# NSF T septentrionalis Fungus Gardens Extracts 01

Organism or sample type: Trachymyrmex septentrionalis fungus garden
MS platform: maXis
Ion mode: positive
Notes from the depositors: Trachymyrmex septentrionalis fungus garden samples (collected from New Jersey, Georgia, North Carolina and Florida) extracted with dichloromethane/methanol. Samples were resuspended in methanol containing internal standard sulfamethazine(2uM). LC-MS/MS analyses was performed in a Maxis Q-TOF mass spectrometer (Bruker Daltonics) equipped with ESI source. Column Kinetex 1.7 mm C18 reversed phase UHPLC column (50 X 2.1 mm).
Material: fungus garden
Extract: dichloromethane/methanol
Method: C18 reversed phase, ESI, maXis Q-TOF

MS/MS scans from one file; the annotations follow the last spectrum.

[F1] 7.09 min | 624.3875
483.368 100 C28H51O6+
484.372 34
622.029 11
227.128 9 C12H19O4+
245.149 5
621.384 5
308.942 4
417.143 4
455.370 4
282.284 4
622.438 4
265.166 4
313.273 4
386.055 4
394.247 3
622.370 3
569.326 3
530.373 3
[F2] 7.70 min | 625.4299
427.356 100 C29H47O2+
381.351 92 C28H45+
399.362 78 C28H47O+
409.346 61
428.359 36
382.357 25 C28H46+•
410.348 21
400.365 19
241.198 14
287.202 11
329.248 9 C22H33O2+
235.243 9 C17H31+
205.122 8 C13H17O2+
311.240 8
445.366 8 C29H49O3+
283.236 7
199.148 7 C15H19+
219.139 7 C14H19O2+
[F3] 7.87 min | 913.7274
439.355 100 C30H47O2+
411.361 92 C29H47O+
191.179 54 C14H23+
249.185 37 C16H25O2+
440.359 33
412.366 30
203.180 29
393.353 18 C29H45+
205.193 10
217.196 10 C16H25+
207.173 8 C14H23O+
192.182 8
189.162 7
457.368 7 C30H49O3+
204.182 7
413.372 7
247.169 6 C16H23O2+
235.171 5
[F4] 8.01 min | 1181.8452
411.361 100 C29H47O+
412.364 36
591.426 17
429.372 13 C29H49O2+
413.371 4
592.430 4
430.376 3
[F5] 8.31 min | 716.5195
575.504 100 C37H67O4+
576.503 54
577.507 20
339.290 10 C21H39O3+
237.228 9
714.419 8
265.259 7
713.417 7
712.546 7
184.070 6
185.122 6
189.090 6
325.291 6
714.483 6
281.272 6
299.197 6 C13H32O5P+
276.232 5 C18H30NO+
340.286 5 C20H38NO3+
[F6] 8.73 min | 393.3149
249.163 100 C19H21+
250.170 90 C19H22+•
375.304 61 C28H39+ (loss of H2O)
235.147 54 C18H19+
251.178 46 C19H23+
209.132 40 C16H17+
195.116 34 C15H15+
223.149 31 C17H19+
234.140 25 C18H18+•
207.116 23 C16H15+
221.133 20 C17H17+
208.125 18 C16H16+•
211.147 16 C16H19+
376.306 15
210.138 15
197.131 13
236.154 12
222.138 12
[F7] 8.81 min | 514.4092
496.397 100 C29H54NO5+ (loss of H2O)
514.412 50 C29H56NO6+ precursor
511.341 23
497.401 18
195.174 16 C13H23O+
478.392 13
460.380 13 C29H50NO3+ (loss of 3 H2O)
176.094 13
189.166 11
213.072 11
395.367 11
251.200 10 C16H27O2+
385.142 10
494.419 10
181.136 10
494.313 10
178.103 9
313.293 9
[F8] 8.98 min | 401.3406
401.340 100 C27H45O2+ precursor
383.331 48 C27H43O+ (loss of H2O)
365.319 23 C27H41+ (loss of 2 H2O)
384.335 16
253.194 10
271.206 8 C19H27O+
229.161 7
175.111 6 C12H15O+
201.126 6 C14H17O+
341.283 6 C24H37O+ (loss of C3H8O)
366.321 5
239.177 5
247.240 5
225.163 5
185.133 5 C14H17+
285.256 5
215.144 5 C15H19O+
183.117 4 C14H15+
[F9] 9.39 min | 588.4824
538.446 100 C32H60NO5+ (loss of CH6O2)
570.472 81 C33H64NO6+ (loss of H2O)
556.455 43 C32H62NO6+ (loss of CH4O)
204.124 41
186.112 40 C9H16NO3+
539.450 40
571.478 27
520.431 18
557.456 17
552.464 14 C33H62NO5+ (loss of 2 H2O)
172.093 13
540.457 12
190.105 11
378.371 10 C25H48NO+
366.372 9 C24H48NO+
349.345 8 C24H45O+
521.429 7
408.378 7
[F10] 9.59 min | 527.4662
237.222 100 C16H29O+
219.209 90
473.436 31 C32H57O2+ (loss of 3 H2O)
220.214 16
455.425 14 C32H55O+ (loss of H8O4)
238.223 13
177.162 13
491.444 12 C32H59O3+ (loss of 2 H2O)
510.448 10
249.185 9 C16H25O2+
525.324 8
195.173 7
508.433 7
256.233 7
339.293 7
252.268 7
222.144 6
523.320 5
[F11] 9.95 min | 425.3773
407.367 100 C30H47+ (loss of H2O)
203.180 96 C15H23+
245.226 76 C18H29+
189.164 72 C14H21+
215.179 62 C16H23+
271.241 61 C20H31+
217.194 60 C16H25+
191.179 56 C14H23+
425.377 49 C30H49O+ precursor
229.195 46 C17H25+
205.196 44 C15H25+
231.213 40
243.211 39 C18H27+
285.258 38 C21H33+
201.163 37 C15H21+
257.226 30 C19H29+
175.148 29 C13H19+
259.242 27 C19H31+
[F12] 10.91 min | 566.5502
282.278 100 C18H36NO+
310.310 54 C20H40NO+
311.313 29
283.277 20
328.320 13 C20H42NO2+
329.325 6
564.498 6
301.294 6
300.290 5 C18H38NO2+
184.168 5
265.273 4
200.059 4
262.032 4
267.174 4
514.385 4
281.306 4
222.050 4
231.059 3
[F13] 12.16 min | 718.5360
577.519 100 C37H69O4+
578.526 46 C33H73NO4P+
579.528 14
696.196 8
184.073 8 C5H15NO4P+
339.286 7
239.235 6
575.492 6
599.504 5
574.484 5 C36H64NO4+
294.269 5
265.249 5
223.167 5
654.996 5
572.206 5
545.462 4
476.134 4
552.509 4

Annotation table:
F1 (624.3875): Ion formula C30H59NO10P+; adduct and structure open. Likely class: Glycerophospholipids.
F2 (625.4299): Likely formula C35H60O9 ([M+H]+, ion C35H61O9+). Likely class: Steroids and steroid derivatives.
F3 (913.7274): Ion formula C60H97O6+; adduct and structure open.
F4 (1181.8452): Ion formula C70H117O14+; adduct and structure open. Likely class: Steroids and steroid derivatives.
Structure candidates for C35H58O7 [2M+H]+, most likely first: CCC(CCC(C)C1CCC2C3C(=O)C=C4CC(OC5OC(CO)C(O)C(O)C5O)CCC4(C)C3CCC12C)C(C)C (30%) | something else (70%)
F5 (716.5195): Ion formula C39H75NO8P+; adduct and structure open.
F6 (393.3149): Ion formula probably C28H41O+.
F7 (514.4092): Ion formula C29H56NO6+; adduct and structure open.
F8 (401.3406): Ion formula C27H45O2+; adduct and structure open. Likely class: Steroids and steroid derivatives.
F9 (588.4824): Likely formula C33H65NO7 ([M+H]+, ion C33H66NO7+).
F10 (527.4662): Ion formula C32H63O5+; adduct and structure open.
Structure candidates for C32H62O5 [M+H]+, most likely first: 16-(16-hydroxyhexadecanoyloxy)hexadecanoic acid, O=C(O)CCCCCCCCCCCCCCCOC(=O)CCCCCCCCCCCCCCCO (10%) | something else (90%)
F11 (425.3773): Ion formula C30H49O+; adduct and structure open.
F12 (566.5502): Likely formula C36H71NO3 ([M+H]+, ion C36H72NO3+). Likely class: Fatty Acyls.
Structure candidates for C36H71NO3 [M+H]+, most likely first: CCCCCCCCCCCCCCCCCC(=O)NCCOC(=O)CCCCCCCCCCCCCCC (in silico) (8%) | CCCCCCCCCCCCCCCCCC(=O)OCCNC(=O)CCCCCCCCCCCCCCC (in silico) (6%) | N-hexadecanoyl-N-(2-hydroxyethyl)octadecanamide, CCCCCCCCCCCCCCCCCC(=O)N(CCO)C(=O)CCCCCCCCCCCCCCC (5%) | something else (81%)
F13 (718.5360): Ion formula C39H77NO8P+; adduct and structure open. Likely class: Glycerophospholipids.
